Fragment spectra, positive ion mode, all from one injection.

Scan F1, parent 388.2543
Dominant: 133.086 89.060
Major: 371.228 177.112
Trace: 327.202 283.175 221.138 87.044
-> [M+NH4]+ of C16H34O9: Octaethylene glycol, OCCOCCOCCOCCOCCOCCOCCOCCO. Likely class: Organooxygen compounds. Eluted at 3.6 min.
Peak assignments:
  87.044 C4H7O2+
  89.060 C4H9O2+ from *CCOCCO
  133.086 C6H13O3+ from *CCOCCOCCO
  177.112 C8H17O4+ from *CCOCCOCCOCCO
  371.228 C16H35O9+
Chance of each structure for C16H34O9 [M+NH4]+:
  Octaethylene glycol, OCCOCCOCCOCCOCCOCCOCCOCCO: 0.91
  none of these: 0.09

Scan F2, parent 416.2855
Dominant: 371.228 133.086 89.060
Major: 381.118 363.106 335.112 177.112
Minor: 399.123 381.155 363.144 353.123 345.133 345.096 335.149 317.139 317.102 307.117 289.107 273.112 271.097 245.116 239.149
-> Ion C18H42NO9+, likely [M+NH4]+ of C18H38O9; structure open. Likely class: Organooxygen compounds. Eluted at 3.6 min.
Peak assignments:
  89.060 C4H9O2+
  133.086 C6H13O3+
  177.112 C8H17O4+
  239.149 C10H23O6+
  371.228 C16H35O9+

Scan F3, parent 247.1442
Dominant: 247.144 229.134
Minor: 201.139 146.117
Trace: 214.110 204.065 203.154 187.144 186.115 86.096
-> Ion formula C14H19N2O2+; adduct and structure open. Eluted at 3.6 min.
Peak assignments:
  86.096 C5H12N+
  201.139 C13H17N2+
  229.134 C14H17N2O+
  247.144 C14H19N2O2+ (precursor)

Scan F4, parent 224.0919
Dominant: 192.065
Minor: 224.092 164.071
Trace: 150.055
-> Ion formula C11H14NO4+; adduct and structure open. Eluted at 3.7 min.
Peak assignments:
  164.071 C9H10NO2+
  192.065 C10H10NO3+
  224.092 C11H14NO4+ (precursor)

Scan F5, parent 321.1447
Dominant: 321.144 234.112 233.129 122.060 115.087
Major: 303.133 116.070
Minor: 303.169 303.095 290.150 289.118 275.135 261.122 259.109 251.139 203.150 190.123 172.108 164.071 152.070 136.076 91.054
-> Ion formula C16H21N2O5+; adduct and structure open. Eluted at 3.7 min.
Peak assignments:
  91.054 C7H7+
  115.087 C5H11N2O+
  116.070 C5H10NO2+
  122.060 C7H8NO+
  136.076 C8H10NO+
  152.070 C8H10NO2+
  164.071 C9H10NO2+
  190.123 C12H16NO+
  233.129 C13H17N2O2+
  234.112 C13H16NO3+
  251.139 C13H19N2O3+
  259.109 C14H15N2O3+
  289.118 C15H17N2O4+
  303.133 C16H19N2O4+
  321.144 C16H21N2O5+ (precursor)

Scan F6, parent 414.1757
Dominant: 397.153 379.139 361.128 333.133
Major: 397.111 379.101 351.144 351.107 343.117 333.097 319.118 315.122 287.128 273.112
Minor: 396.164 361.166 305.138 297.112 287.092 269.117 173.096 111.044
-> Ion formula C19H28NO9+; adduct and structure open. Eluted at 3.8 min.
Peak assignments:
  111.044 C6H7O2+
  173.096 C12H13O+
  269.117 C17H17O3+
  273.112 C16H17O4+
  287.092 C16H15O5+
  287.128 C17H19O4+
  297.112 C18H17O4+
  305.138 C17H21O5+
  315.122 C18H19O5+
  319.118 C17H19O6+
  333.097 C17H17O7+
  333.133 C18H21O6+
  343.117 C19H19O6+
  351.107 C17H19O8+
  351.144 C18H23O7+
  361.128 C19H21O7+
  379.139 C19H23O8+

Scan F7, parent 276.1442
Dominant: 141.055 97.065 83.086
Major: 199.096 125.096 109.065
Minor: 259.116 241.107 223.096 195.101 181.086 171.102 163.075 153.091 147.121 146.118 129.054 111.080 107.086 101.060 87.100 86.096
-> Ion C12H22NO6+, likely [M+NH4]+ of C12H18O6; structure open. Eluted at 3.8 min.
Peak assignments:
  83.086 C6H11+
  97.065 C6H9O+
  101.060 C5H9O2+
  107.086 C8H11+
  109.065 C7H9O+
  111.080 C7H11O+
  125.096 C8H13O+
  129.054 C6H9O3+
  141.055 C7H9O3+
  153.091 C9H13O2+
  163.075 C10H11O2+
  171.102 C9H15O3+
  181.086 C10H13O3+
  195.101 C11H15O3+
  199.096 C10H15O4+
  223.096 C12H15O4+
  241.107 C12H17O5+

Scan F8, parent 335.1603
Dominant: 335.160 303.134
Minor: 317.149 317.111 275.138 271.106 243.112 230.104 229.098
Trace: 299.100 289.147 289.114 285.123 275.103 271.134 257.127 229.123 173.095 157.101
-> Ion formula C17H23N2O5+; adduct and structure open. Eluted at 3.9 min.
Peak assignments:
  229.098 C13H13N2O2+
  243.112 C14H15N2O2+
  275.138 C15H19N2O3+
  303.134 C16H19N2O4+
  317.149 C17H21N2O4+
  335.160 C17H23N2O5+ (precursor)

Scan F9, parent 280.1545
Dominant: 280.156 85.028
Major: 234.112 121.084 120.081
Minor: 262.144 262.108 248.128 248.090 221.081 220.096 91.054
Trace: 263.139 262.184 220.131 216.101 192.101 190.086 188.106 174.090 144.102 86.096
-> Ion formula C15H22NO4+; adduct and structure open. Eluted at 3.9 min.
Peak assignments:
  85.028 C4H5O2+
  86.096 C5H12N+
  91.054 C7H7+
  120.081 C8H10N+
  220.096 C12H14NO3+
  221.081 C12H13O4+
  234.112 C13H16NO3+
  248.128 C14H18NO3+
  262.144 C15H20NO3+
  280.156 C15H22NO4+ (precursor)

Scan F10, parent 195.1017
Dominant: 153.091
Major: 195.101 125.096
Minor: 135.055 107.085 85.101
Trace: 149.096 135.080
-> Ion formula C11H15O3+; adduct and structure open. Eluted at 4.0 min.
Peak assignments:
  107.085 C8H11+
  125.096 C8H13O+
  153.091 C9H13O2+
  195.101 C11H15O3+ (precursor)

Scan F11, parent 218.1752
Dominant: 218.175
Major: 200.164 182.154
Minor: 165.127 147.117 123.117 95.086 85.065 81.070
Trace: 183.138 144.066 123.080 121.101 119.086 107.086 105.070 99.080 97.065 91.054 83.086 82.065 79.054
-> Ion formula C11H24NO3+; adduct and structure open. Eluted at 4.0 min.
Peak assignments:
  79.054 C6H7+
  81.070 C6H9+
  82.065 C5H8N+
  83.086 C6H11+
  85.065 C5H9O+
  91.054 C7H7+
  95.086 C7H11+
  97.065 C6H9O+
  99.080 C6H11O+
  105.070 C8H9+
  107.086 C8H11+
  119.086 C9H11+
  121.101 C9H13+
  123.080 C8H11O+
  123.117 C9H15+
  147.117 C11H15+
  165.127 C11H17O+
  182.154 C11H20NO+
  183.138 C11H19O2+
  200.164 C11H22NO2+
  218.175 C11H24NO3+ (precursor)

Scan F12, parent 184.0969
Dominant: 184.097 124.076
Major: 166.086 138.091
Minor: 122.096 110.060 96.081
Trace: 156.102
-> Ion C9H14NO3+, likely [M+H]+ of C9H13NO3; structure open. Eluted at 4.0 min.
Peak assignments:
  96.081 C6H10N+
  110.060 C6H8NO+
  122.096 C8H12N+
  124.076 C7H10NO+
  138.091 C8H12NO+
  166.086 C9H12NO2+
  184.097 C9H14NO3+ (precursor)
Chance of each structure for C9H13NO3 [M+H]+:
  CC1(C)OC(=O)C2C(=O)NCCC21: 0.07
  O=C(O)CC12CCCN1C(=O)CC2 (in silico): 0.04
  none of these: 0.89

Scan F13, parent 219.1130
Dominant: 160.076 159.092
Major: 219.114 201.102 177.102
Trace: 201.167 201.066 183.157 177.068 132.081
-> Ion formula C12H15N2O2+; adduct and structure open. Likely class: Indoles and derivatives. Eluted at 4.0 min.
Peak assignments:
  132.081 C9H10N+
  159.092 C10H11N2+
  160.076 C10H10NO+
  177.102 C10H13N2O+
  201.102 C12H13N2O+
  219.114 C12H15N2O2+ (precursor)

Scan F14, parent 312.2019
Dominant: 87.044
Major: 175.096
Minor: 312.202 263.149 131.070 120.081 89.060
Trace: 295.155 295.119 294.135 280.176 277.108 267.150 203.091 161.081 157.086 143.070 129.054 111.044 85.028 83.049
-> Ion C13H30NO7+, likely [M+NH4]+ of C13H26O7; structure open. Eluted at 4.0 min.
Peak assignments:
  87.044 C4H7O2+
  89.060 C4H9O2+
  131.070 C6H11O3+
  143.070 C7H11O3+
  263.149 C12H23O6+
  280.176 C12H26NO6+
  312.202 C13H30NO7+ (precursor)

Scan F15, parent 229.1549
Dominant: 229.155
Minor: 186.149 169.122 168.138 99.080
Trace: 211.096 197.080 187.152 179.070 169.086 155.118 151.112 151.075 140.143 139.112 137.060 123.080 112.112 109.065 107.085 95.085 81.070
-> Ion C11H21N2O3+, likely [M+H]+ of C11H20N2O3; structure open. Eluted at 4.0 min.
Peak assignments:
  81.070 C6H9+
  95.085 C7H11+
  99.080 C6H11O+
  107.085 C8H11+
  109.065 C7H9O+
  112.112 C7H14N+
  123.080 C8H11O+
  137.060 C8H9O2+
  139.112 C9H15O+
  140.143 C9H18N+
  151.075 C9H11O2+
  151.112 C10H15O+
  155.118 C8H15N2O+
  168.138 C10H18NO+
  169.086 C9H13O3+
  169.122 C10H17O2+
  186.149 C10H20NO2+
  229.155 C11H21N2O3+ (precursor)

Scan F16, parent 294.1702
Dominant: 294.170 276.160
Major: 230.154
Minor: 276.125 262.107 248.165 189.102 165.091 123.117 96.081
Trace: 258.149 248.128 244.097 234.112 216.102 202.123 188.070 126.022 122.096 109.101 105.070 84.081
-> Ion formula C16H24NO4+; adduct and structure open. Eluted at 4.1 min.
Peak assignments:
  84.081 C5H10N+
  96.081 C6H10N+
  105.070 C8H9+
  109.101 C8H13+
  122.096 C8H12N+
  123.117 C9H15+
  165.091 C10H13O2+
  202.123 C13H16NO+
  216.102 C13H14NO2+
  230.154 C15H20NO+
  234.112 C13H16NO3+
  248.128 C14H18NO3+
  248.165 C15H22NO2+
  258.149 C16H20NO2+
  276.160 C16H22NO3+
  294.170 C16H24NO4+ (precursor)

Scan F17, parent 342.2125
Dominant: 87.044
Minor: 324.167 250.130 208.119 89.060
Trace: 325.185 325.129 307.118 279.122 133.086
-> Ion C14H32NO8+, likely [M+NH4]+ of C14H28O8; structure open. Eluted at 4.1 min.
Peak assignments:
  87.044 C4H7O2+
  89.060 C4H9O2+
  133.086 C6H13O3+
  325.185 C14H29O8+
Chance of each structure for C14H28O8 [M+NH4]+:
  formylmethyl hexaethylene glycol, O=CCOCCOCCOCCOCCOCCOCCO: 0.10
  CC(=O)OCCOCCOCCOCCOCCOCCO (in silico): 0.03
  none of these: 0.87

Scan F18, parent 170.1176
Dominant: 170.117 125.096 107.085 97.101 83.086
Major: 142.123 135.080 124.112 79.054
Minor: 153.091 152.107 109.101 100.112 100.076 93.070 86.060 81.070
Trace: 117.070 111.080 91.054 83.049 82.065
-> Ion formula C9H16NO2+; adduct and structure open. Eluted at 4.1 min.
Peak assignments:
  79.054 C6H7+
  81.070 C6H9+
  83.086 C6H11+
  86.060 C4H8NO+
  93.070 C7H9+
  97.101 C7H13+
  100.076 C5H10NO+
  100.112 C6H14N+
  107.085 C8H11+
  109.101 C8H13+
  111.080 C7H11O+
  117.070 C9H9+
  124.112 C8H14N+
  125.096 C8H13O+
  135.080 C9H11O+
  142.123 C8H16NO+
  152.107 C9H14NO+
  153.091 C9H13O2+
  170.117 C9H16NO2+ (precursor)

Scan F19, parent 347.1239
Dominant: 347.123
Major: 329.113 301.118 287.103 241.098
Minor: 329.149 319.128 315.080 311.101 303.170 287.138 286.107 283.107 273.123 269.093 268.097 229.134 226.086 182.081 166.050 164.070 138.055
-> Ion C17H19N2O6+, likely [M+H]+ of C17H18N2O6; structure open. Eluted at 4.1 min.
Peak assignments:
  138.055 C7H8NO2+
  164.070 C9H10NO2+
  166.050 C8H8NO3+
  182.081 C9H12NO3+
  226.086 C14H12NO2+
  229.134 C14H17N2O+
  241.098 C14H13N2O2+
  268.097 C16H14NO3+
  269.093 C15H13N2O3+
  273.123 C15H17N2O3+
  283.107 C16H15N2O3+
  286.107 C16H16NO4+
  287.103 C15H15N2O4+
  301.118 C16H17N2O4+
  319.128 C16H19N2O5+
  329.113 C17H17N2O5+
  347.123 C17H19N2O6+ (precursor)
Chance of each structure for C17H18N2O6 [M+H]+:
  O=Cc1cc(CCC(=O)O)c(Cc2[nH]c(C=O)cc2CCC(=O)O)[nH]1: 0.08
  Miraxanthin V, O=C(O)C1=CC(=CC=NCCc2ccc(O)c(O)c2)CC(C(=O)O)N1: 0.03
  none of these: 0.89

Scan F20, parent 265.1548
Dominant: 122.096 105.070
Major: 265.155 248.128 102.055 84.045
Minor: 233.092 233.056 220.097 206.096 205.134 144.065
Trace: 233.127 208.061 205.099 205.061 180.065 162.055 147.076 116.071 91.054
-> Ion formula C14H21N2O3+; adduct and structure open. Eluted at 4.2 min.
Peak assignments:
  84.045 C4H6NO+
  91.054 C7H7+
  102.055 C4H8NO2+
  105.070 C8H9+
  122.096 C8H12N+
  144.065 C6H10NO3+
  205.134 C12H17N2O+
  220.097 C12H14NO3+
  248.128 C14H18NO3+
  265.155 C14H21N2O3+ (precursor)

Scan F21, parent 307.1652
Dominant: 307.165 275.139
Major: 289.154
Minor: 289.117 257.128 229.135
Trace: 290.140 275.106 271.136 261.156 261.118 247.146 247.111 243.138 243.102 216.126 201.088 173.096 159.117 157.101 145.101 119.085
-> Ion C16H23N2O4+, likely [M+H]+ of C16H22N2O4; structure open. Eluted at 4.2 min.
Peak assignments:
  257.128 C15H17N2O2+
  275.139 C15H19N2O3+
  289.154 C16H21N2O3+
  307.165 C16H23N2O4+ (precursor)

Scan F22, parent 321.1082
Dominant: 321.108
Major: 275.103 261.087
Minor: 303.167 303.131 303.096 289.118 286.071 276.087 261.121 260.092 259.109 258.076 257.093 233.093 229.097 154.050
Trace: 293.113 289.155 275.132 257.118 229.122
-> Ion formula C15H17N2O6+; adduct and structure open. Eluted at 4.2 min.
Peak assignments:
  154.050 C7H8NO3+
  229.097 C13H13N2O2+
  257.093 C14H13N2O3+
  258.076 C14H12NO4+
  260.092 C14H14NO4+
  261.087 C13H13N2O4+
  275.103 C14H15N2O4+
  276.087 C14H14NO5+
  286.071 C15H12NO5+
  293.113 C14H17N2O5+
  321.108 C15H17N2O6+ (precursor)

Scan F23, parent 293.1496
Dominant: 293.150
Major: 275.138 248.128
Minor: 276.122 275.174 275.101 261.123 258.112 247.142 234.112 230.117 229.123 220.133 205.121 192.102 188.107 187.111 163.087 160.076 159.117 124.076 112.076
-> Ion formula C15H21N2O4+; adduct and structure open. Eluted at 4.2 min.
Peak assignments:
  112.076 C6H10NO+
  124.076 C7H10NO+
  159.117 C12H15+
  160.076 C10H10NO+
  163.087 C9H11N2O+
  187.111 C13H15O+
  188.107 C12H14NO+
  192.102 C11H14NO2+
  220.133 C13H18NO2+
  230.117 C14H16NO2+
  234.112 C13H16NO3+
  248.128 C14H18NO3+
  258.112 C15H16NO3+
  261.123 C14H17N2O3+
  293.150 C15H21N2O4+ (precursor)
Chance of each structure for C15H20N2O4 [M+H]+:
  Bripiodionen, CC(C)C1OC(=C2C(=O)C(CC(N)=O)N=C2O)C=CC1C: 0.08
  Epiderstatin, CC1CC(C)C(O)=NC1=CC(=O)CC1CC(=O)N=C(O)C1: 0.08
  none of these: 0.84

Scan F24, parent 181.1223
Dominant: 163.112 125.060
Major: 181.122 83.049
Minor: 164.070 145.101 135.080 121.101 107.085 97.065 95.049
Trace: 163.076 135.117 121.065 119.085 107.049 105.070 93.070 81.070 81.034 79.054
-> Ion C11H17O2+, likely [M+H]+ of C11H16O2; structure open. Eluted at 4.2 min.
Peak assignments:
  79.054 C6H7+
  83.049 C5H7O+
  93.070 C7H9+
  95.049 C6H7O+
  97.065 C6H9O+
  107.085 C8H11+
  121.065 C8H9O+
  121.101 C9H13+
  125.060 C7H9O2+
  135.080 C9H11O+
  135.117 C10H15+
  145.101 C11H13+
  163.112 C11H15O+
  181.122 C11H17O2+ (precursor)
Chance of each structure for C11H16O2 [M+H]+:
  3-methyl-1-(7-oxabicyclo[2.2.1]heptan-2-yl)but-2-en-1-one, CC(C)=CC(=O)C1CC2CCC1O2: 0.10
  2,2-dimethyl-5,6,7,8-tetrahydro-3H-chromen-4-one, CC1(C)CC(=O)C2=C(CCCC2)O1: 0.06
  CC(C)=CC(=O)CC1CCCC1=O (in silico): 0.03
  none of these: 0.81

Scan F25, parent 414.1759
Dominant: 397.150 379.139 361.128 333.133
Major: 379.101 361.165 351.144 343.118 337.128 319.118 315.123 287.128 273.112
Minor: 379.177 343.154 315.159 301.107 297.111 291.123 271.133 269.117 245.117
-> Ion formula C19H28NO9+; adduct and structure open. Eluted at 4.2 min.
Peak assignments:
  245.117 C15H17O3+
  269.117 C17H17O3+
  271.133 C17H19O3+
  273.112 C16H17O4+
  287.128 C17H19O4+
  291.123 C16H19O5+
  297.111 C18H17O4+
  301.107 C17H17O5+
  315.123 C18H19O5+
  319.118 C17H19O6+
  333.133 C18H21O6+
  337.128 C17H21O7+
  343.118 C19H19O6+
  351.144 C18H23O7+
  361.128 C19H21O7+
  379.139 C19H23O8+
  397.150 C19H25O9+

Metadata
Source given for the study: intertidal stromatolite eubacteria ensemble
MS platform: Q Exactive
Study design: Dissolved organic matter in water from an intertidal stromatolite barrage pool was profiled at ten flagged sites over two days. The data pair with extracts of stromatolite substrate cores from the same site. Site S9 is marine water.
Run details: site: S9; material: pool water (dissolved organic matter); setting: marine water; method: C18 reverse phase, positive ESI, Q Exactive
Dataset: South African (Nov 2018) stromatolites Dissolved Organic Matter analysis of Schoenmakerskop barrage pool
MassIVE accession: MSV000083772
